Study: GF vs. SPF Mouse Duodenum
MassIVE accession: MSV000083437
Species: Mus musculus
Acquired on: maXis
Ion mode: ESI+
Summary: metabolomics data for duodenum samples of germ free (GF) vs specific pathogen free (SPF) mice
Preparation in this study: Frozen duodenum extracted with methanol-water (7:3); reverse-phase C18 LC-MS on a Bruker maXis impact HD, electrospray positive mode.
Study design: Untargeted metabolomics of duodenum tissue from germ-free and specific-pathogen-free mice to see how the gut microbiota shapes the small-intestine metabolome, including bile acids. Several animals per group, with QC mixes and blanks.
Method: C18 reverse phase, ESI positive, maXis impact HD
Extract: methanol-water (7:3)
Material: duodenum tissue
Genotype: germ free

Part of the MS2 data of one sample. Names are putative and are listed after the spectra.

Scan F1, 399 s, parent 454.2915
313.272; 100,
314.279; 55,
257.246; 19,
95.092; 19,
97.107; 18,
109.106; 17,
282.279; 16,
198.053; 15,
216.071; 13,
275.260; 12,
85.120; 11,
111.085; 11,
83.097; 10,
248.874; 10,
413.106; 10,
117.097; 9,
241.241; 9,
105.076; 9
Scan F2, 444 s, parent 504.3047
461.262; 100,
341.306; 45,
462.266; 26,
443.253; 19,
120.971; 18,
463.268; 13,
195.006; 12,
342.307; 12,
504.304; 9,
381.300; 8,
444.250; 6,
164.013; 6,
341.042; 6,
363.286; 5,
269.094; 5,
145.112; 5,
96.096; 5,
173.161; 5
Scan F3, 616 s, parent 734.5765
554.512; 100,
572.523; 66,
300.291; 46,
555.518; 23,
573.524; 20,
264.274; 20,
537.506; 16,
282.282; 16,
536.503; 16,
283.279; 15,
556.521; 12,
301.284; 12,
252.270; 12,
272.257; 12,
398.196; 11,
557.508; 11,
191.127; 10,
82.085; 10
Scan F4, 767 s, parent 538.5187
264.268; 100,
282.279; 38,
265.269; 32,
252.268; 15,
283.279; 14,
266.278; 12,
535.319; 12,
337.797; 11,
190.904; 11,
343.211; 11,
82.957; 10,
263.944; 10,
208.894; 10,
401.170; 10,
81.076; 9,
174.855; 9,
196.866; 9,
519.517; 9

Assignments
F1 (454.2915): [M+H]+ of LPE 16:0, C21H44NO7P (rule-based lipid annotation). Branching and the place of the chain on the backbone are not determined.
Peak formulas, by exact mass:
- 198.053: C5H13NO5P+
- 275.260: C19H33N+•
- 282.279: C18H36NO+
- 313.272: C19H37O3+
F2 (504.3047): C23H48NO7P, [M+Na]+: LPE 18:0 or an isomer (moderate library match).
Peak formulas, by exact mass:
- 341.306: C21H41O3+
- 363.286: C21H40NaO3+
- 443.253: C21H41NaO6P+
- 461.262: C21H43NaO7P+
- 504.304: precursor
F3 (734.5765): Likely formula C40H79NO10 ([M+H]+, ion C40H80NO10+). Likely class: Sphingolipids.
Peak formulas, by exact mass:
- 252.270: C17H34N+
- 272.257: C16H34NO2+
- 300.291: C18H38NO2+
- 536.503: C34H66NO3+
- 554.512: C34H68NO4+
- 556.521: C38H68O2+•
- 572.523: C34H70NO5+
F4 (538.5187): ceramide; Cer 18:1;O2/16:0; C34H67NO3; [M+H]+.
Peak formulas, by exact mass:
- 252.268: C17H34N+
- 264.268: C18H34N+
- 282.279: C18H36NO+
